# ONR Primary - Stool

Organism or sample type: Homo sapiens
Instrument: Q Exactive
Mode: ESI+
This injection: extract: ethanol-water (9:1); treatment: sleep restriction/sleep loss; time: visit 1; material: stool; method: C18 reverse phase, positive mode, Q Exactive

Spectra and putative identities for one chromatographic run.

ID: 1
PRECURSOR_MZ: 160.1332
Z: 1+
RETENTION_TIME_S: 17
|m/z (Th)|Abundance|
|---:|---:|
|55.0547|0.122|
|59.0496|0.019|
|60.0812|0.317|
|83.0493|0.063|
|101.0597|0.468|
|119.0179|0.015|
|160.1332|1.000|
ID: The ion is C8H18NO2+.
Fragment ions: 55.0547: C4H7+ | 60.0812: C3H10N+ | 83.0493: C5H7O+ | 101.0597: C5H9O2+ | 160.1332: precursor

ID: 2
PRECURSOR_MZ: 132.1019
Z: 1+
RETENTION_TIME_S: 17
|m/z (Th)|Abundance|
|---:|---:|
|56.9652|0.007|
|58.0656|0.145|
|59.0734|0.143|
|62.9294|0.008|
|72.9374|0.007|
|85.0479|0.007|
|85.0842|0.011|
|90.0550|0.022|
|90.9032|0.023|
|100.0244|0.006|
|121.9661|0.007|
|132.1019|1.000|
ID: The ion is C6H14NO2+.
Fragment ions: 58.0656: C3H8N+ | 90.0550: C3H8NO2+ | 132.1019: precursor
Structure candidates for C6H13NO2 [M+H]+, most likely first: Alanine betaine, CC(C(=O)[O-])[N+](C)(C)C 0.26 | something else 0.74

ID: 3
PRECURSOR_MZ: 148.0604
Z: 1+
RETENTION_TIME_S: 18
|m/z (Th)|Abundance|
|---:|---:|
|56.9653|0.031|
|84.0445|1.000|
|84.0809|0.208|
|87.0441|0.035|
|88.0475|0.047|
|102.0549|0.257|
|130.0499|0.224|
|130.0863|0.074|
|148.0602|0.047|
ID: Level 3: C5H9NO4 | [M+H]+ | glutamic acid or isomer | C(CC(N)C(=O)O)C(=O)O. (Organic acids and derivatives > Carboxylic acids and derivatives).
Fragment ions: 84.0445: C4H6NO+ | 102.0549: C4H8NO2+ | 130.0499: C5H8NO3+ | 148.0602: precursor

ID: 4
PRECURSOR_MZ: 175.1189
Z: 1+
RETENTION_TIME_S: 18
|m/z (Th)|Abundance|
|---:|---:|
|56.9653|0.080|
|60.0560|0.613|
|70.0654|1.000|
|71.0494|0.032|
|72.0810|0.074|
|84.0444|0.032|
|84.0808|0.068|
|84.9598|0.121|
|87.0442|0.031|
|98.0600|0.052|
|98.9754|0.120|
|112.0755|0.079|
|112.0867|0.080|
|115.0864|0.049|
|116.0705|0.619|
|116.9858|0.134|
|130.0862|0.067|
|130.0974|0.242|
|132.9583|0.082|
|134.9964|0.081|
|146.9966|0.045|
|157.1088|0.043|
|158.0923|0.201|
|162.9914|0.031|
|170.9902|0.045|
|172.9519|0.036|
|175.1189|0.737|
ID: Tentative: Arginine (C6H14N4O2, [M+H]+), N=C(N)NCCCC(N)C(=O)O, or a close isomer. Class: Organic acids and derivatives > Carboxylic acids and derivatives.
Fragment ions: 70.0654: C4H8N+ | 71.0494: C4H7O+ | 72.0810: C4H10N+ | 98.0600: C5H8NO+ | 112.0867: C5H10N3+ | 115.0864: C5H11N2O+ | 116.0705: C5H10NO2+ | 130.0974: C5H12N3O+ | 157.1088: C6H13N4O+ | 158.0923: C6H12N3O2+ | 175.1189: precursor

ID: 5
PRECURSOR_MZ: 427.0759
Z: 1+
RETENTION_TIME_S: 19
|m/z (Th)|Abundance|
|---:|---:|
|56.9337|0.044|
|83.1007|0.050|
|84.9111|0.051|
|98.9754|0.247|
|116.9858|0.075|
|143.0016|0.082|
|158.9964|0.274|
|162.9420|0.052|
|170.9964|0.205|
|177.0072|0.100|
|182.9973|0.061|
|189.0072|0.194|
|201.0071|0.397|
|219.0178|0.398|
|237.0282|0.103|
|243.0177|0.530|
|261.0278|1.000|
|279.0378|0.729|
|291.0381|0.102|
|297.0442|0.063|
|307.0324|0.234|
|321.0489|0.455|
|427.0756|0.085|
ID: Unknown.

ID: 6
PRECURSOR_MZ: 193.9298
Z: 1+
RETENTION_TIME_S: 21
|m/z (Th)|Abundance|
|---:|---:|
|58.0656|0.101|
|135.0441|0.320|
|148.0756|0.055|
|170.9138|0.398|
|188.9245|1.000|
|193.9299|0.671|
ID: No annotation.

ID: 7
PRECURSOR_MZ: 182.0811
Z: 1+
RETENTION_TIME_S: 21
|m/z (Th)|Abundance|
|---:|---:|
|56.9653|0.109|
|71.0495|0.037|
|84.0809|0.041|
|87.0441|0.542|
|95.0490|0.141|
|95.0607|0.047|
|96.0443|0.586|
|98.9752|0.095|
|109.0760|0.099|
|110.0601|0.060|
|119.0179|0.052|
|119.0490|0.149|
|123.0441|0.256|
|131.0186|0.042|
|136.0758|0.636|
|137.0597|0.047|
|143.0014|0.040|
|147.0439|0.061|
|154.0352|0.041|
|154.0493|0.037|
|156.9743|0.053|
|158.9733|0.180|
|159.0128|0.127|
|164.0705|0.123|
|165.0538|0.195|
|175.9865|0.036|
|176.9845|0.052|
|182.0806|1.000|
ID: The ion is C9H12NO3+.
Fragment ions: 71.0495: C4H7O+ | 84.0809: C5H10N+ | 87.0441: C4H7O2+ | 95.0490: C6H7O+ | 96.0443: C5H6NO+ | 110.0601: C6H8NO+ | 119.0490: C8H7O+ | 123.0441: C7H7O2+ | 136.0758: C8H10NO+ | 137.0597: C8H9O2+ | 147.0439: C9H7O2+ | 154.0493: C7H8NO3+ | 164.0705: C9H10NO2+ | 165.0538: C9H9O3+ | 182.0806: precursor
Structure candidates for C9H11NO3 [M+H]+, most likely first: 4-(4-oxo-1-pyridinyl)butanoic acid, O=C(O)CCCn1ccc(=O)cc1 0.06 | 4-(2-oxo-1-pyridinyl)butanoic acid, O=C(O)CCCn1ccccc1=O 0.04 | O=C([O-])CCC[n+]1cccc(O)c1 (in silico) 0.04 | something else 0.86

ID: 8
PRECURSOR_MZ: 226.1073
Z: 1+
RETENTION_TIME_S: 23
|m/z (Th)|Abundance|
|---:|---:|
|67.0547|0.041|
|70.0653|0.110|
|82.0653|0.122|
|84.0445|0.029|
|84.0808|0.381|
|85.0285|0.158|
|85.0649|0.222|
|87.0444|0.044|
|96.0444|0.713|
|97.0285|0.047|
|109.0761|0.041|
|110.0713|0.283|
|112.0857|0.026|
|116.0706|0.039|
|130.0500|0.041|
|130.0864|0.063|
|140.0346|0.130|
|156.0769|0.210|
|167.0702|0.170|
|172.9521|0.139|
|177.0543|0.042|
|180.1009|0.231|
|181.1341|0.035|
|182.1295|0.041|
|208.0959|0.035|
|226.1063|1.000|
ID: The ion is C11H16NO4+.
Fragment ions: 67.0547: C5H7+ | 70.0653: C4H8N+ | 82.0653: C5H8N+ | 84.0445: C4H6NO+ | 84.0808: C5H10N+ | 85.0285: C4H5O2+ | 85.0649: C5H9O+ | 87.0444: C4H7O2+ | 96.0444: C5H6NO+ | 97.0285: C5H5O2+ | 116.0706: C5H10NO2+ | 130.0500: C5H8NO3+ | 130.0864: C6H12NO2+ | 140.0346: C6H6NO3+ | 167.0702: C9H11O3+ | 177.0543: C10H9O3+ | 180.1009: C10H14NO2+ | 208.0959: C11H14NO3+ | 226.1063: precursor

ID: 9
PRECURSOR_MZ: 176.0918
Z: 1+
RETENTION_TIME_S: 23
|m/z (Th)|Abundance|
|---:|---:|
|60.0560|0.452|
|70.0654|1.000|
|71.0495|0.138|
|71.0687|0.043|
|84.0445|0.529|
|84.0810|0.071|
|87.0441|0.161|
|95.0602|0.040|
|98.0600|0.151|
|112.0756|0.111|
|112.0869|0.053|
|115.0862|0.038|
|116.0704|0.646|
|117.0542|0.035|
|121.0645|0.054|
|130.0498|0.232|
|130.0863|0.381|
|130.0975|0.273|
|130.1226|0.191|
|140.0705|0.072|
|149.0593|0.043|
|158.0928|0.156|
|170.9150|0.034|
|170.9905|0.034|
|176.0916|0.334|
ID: Ion C7H14NO4+, likely [M+H]+ of C7H13NO4; structure open. Class: Carboxylic acids and derivatives.
Fragment ions: 70.0654: C4H8N+ | 71.0495: C4H7O+ | 84.0445: C4H6NO+ | 84.0810: C5H10N+ | 87.0441: C4H7O2+ | 98.0600: C5H8NO+ | 112.0756: C6H10NO+ | 116.0704: C5H10NO2+ | 130.0498: C5H8NO3+ | 130.0863: C6H12NO2+ | 140.0705: C7H10NO2+ | 176.0916: precursor

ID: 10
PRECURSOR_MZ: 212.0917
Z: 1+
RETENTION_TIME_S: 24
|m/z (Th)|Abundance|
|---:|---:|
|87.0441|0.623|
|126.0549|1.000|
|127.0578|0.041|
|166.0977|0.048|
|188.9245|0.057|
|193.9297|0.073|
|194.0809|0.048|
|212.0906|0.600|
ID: Ion C10H14NO4+, likely [M+H]+ of C10H13NO4; structure open.
Fragment ions: 87.0441: C4H7O2+ | 126.0549: C6H8NO2+ | 194.0809: C10H12NO3+ | 212.0906: precursor
Structure candidates for C10H13NO4 [M+H]+, most likely first: 4-(3-hydroxy-2-methyl-4-oxo-1-pyridinyl)butanoic acid, Cc1c(O)c(=O)ccn1CCCC(=O)O 0.12 | 4-[5-hydroxy-2-(hydroxymethyl)pyridin-1-ium-1-yl]butanoate, O=C([O-])CCC[n+]1cc(O)ccc1CO 0.04 | something else 0.84

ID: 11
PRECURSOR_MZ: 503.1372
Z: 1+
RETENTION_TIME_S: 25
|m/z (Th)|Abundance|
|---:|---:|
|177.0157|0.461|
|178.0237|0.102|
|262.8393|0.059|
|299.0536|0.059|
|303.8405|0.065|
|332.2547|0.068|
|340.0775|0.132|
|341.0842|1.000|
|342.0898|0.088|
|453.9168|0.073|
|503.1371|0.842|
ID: Ion C19H28NaO14+, likely [M+Na]+ of C19H28O14; structure open. Class: Organooxygen compounds.
Fragment ions: 177.0157: C7H6NaO4+ | 178.0237: C7H7NaO4+• | 299.0536: C16H11O6+ | 340.0775: C13H17NaO9+• | 341.0842: C13H18NaO9+ | 503.1371: precursor
Structure candidates for C19H28O14 [M+Na]+, most likely first: COc1cc(O)cc(OC2OC(CO)C(O)C(O)C2O)c1OC1OC(CO)C(O)C(O)C1O (in silico) 0.11 | COc1c(OC2OC(CO)C(O)C(O)C2O)ccc(OC2OC(CO)C(O)C(O)C2O)c1O (in silico) 0.04 | COc1cc(OC2OC(CO)C(O)C(O)C2O)cc(O)c1OC1OC(CO)C(O)C(O)C1O (in silico) 0.04 | something else 0.81

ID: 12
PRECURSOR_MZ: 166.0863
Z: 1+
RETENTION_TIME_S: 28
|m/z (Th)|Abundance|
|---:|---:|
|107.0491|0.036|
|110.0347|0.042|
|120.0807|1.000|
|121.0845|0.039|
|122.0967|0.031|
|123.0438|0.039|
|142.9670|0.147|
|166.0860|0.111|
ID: The ion is C9H12NO2+. Class: Carboxylic acids and derivatives.
Fragment ions: 120.0807: C8H10N+ | 166.0860: precursor

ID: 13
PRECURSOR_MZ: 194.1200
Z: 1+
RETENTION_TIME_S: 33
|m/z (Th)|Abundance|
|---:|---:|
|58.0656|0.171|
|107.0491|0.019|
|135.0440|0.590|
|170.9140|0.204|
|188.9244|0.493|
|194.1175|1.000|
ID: No annotation.

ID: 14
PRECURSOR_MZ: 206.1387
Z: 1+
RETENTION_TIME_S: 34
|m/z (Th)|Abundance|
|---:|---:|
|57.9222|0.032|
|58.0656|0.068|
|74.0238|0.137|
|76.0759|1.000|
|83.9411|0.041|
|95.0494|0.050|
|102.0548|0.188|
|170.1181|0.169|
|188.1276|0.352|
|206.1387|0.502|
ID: C9H19NO4, seen as [M+H]+. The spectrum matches Dexpanthenol, CC(C)(CO)C(O)C(=O)NCCCO (MSI level 2). (Lipids and lipid-like molecules > Fatty Acyls).
Fragment ions: 58.0656: C3H8N+ | 74.0238: C2H4NO2+ | 76.0759: C3H10NO+ | 95.0494: C6H7O+ | 102.0548: C4H8NO2+ | 170.1181: C9H16NO2+ | 188.1276: C9H18NO3+ | 206.1387: precursor

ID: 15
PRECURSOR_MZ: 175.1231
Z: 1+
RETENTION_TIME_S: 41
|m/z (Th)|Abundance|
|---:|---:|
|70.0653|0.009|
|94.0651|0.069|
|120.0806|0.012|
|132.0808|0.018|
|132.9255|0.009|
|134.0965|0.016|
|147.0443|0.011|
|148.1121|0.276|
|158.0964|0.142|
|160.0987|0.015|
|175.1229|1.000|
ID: Ion C11H15N2+, likely [M+H]+ of C11H14N2; structure open.
Fragment ions: 94.0651: C6H8N+ | 120.0806: C8H10N+ | 132.0808: C9H10N+ | 134.0965: C9H12N+ | 148.1121: C10H14N+ | 158.0964: C11H12N+ | 175.1229: precursor

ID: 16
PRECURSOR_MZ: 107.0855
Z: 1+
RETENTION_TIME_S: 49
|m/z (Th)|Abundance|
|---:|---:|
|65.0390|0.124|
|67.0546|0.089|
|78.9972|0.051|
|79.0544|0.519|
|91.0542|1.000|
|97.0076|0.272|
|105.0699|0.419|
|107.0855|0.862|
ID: The ion is C8H11+.
Fragment ions: 65.0390: C5H5+ | 67.0546: C5H7+ | 79.0544: C6H7+ | 91.0542: C7H7+ | 107.0855: precursor

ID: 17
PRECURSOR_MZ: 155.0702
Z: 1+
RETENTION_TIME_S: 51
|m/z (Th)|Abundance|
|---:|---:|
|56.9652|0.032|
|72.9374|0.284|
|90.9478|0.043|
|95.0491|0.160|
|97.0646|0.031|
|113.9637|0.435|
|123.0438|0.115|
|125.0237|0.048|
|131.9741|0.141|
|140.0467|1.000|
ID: Ion C8H11O3+, likely [M+H]+ of C8H10O3; structure open. Class: Phenols.
Fragment ions: 95.0491: C6H7O+ | 123.0438: C7H7O2+ | 125.0237: C6H5O3+ | 140.0467: C7H8O3+•
Structure candidates for C8H10O3 [M+H]+, most likely first: Syringol, COc1cccc(OC)c1O 0.39 | 2,5-Dimethoxyphenol, COc1ccc(OC)c(O)c1 0.06 | 2,4-Dimethoxyphenol, COc1ccc(O)c(OC)c1 0.04 | something else 0.51

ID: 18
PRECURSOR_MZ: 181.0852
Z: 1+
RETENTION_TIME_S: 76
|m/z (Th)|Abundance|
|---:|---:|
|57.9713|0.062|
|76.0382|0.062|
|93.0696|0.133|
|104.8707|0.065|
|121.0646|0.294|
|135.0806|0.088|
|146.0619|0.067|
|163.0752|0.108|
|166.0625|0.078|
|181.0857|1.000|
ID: Ion C10H13O3+, likely [M+H]+ of C10H12O3; structure open.
Fragment ions: 93.0696: C7H9+ | 121.0646: C8H9O+ | 135.0806: C9H11O+ | 163.0752: C10H11O2+ | 166.0625: C9H10O3+• | 181.0857: precursor

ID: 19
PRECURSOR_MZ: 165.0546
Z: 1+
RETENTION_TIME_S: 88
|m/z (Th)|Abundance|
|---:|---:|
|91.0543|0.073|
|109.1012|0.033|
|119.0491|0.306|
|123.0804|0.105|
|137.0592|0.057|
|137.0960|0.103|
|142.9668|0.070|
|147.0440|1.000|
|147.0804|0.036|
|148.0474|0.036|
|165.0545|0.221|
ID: The ion is C9H9O3+. Class: Cinnamic acids and derivatives.
Fragment ions: 91.0543: C7H7+ | 119.0491: C8H7O+ | 137.0592: C8H9O2+ | 147.0440: C9H7O2+ | 165.0545: precursor

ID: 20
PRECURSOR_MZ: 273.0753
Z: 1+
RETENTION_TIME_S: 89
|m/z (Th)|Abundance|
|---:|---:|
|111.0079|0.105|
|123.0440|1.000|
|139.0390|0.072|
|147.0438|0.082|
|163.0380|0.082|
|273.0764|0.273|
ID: The ion is C15H13O5+.
Fragment ions: 111.0079: C5H3O3+ | 123.0440: C7H7O2+ | 139.0390: C7H7O3+ | 147.0438: C9H7O2+ | 163.0380: C9H7O3+ | 273.0764: precursor

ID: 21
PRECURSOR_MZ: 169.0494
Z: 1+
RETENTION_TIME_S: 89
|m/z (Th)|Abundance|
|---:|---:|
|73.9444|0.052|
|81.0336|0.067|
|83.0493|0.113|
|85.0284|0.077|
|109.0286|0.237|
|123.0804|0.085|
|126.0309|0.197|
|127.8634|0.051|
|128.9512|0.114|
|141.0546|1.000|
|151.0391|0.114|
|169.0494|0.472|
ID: Ion C8H9O4+, likely [M+H]+ of C8H8O4; structure open.
Fragment ions: 81.0336: C5H5O+ | 83.0493: C5H7O+ | 85.0284: C4H5O2+ | 109.0286: C6H5O2+ | 126.0309: C6H6O3+• | 141.0546: C7H9O3+ | 151.0391: C8H7O3+ | 169.0494: precursor
Structure candidates for C8H8O4 [M+H]+, most likely first: 2,6-Dimethoxyquinone, COC1=CC(=O)C=C(OC)C1=O 0.30 | 2,5-Dimethoxy-1,4-benzoquinone, COC1=CC(=O)C(OC)=CC1=O 0.17 | 4,5-dimethoxycyclohexa-3,5-diene-1,2-dione, COC1=CC(=O)C(=O)C=C1OC 0.09 | 3,5-dimethoxycyclohexa-3,5-diene-1,2-dione, COC1=CC(=O)C(=O)C(OC)=C1 0.05 | something else 0.39

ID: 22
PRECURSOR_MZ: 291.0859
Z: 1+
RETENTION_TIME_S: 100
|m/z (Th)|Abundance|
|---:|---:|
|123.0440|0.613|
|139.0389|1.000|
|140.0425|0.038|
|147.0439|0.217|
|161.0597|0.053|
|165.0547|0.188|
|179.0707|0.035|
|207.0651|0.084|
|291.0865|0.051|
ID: Neutral formula C15H14O6 ([M+H]+); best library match epicatechin, SMILES Oc1cc(O)c2c(c1)OC(c1ccc(O)c(O)c1)C(O)C2. The spectrum does not separate it from 3`,4,4`,5,7-Pentahydroxyflavan (Oc1cc(O)c2c(c1)OC(c1ccc(O)c(O)c1)CC2O). Class: Phenylpropanoids and polyketides / Flavonoids.
Fragment ions: 123.0440: C7H7O2+ | 139.0389: C7H7O3+ | 147.0439: C9H7O2+ | 161.0597: C10H9O2+ | 165.0547: C9H9O3+ | 179.0707: C10H11O3+ | 207.0651: C11H11O4+ | 291.0865: precursor
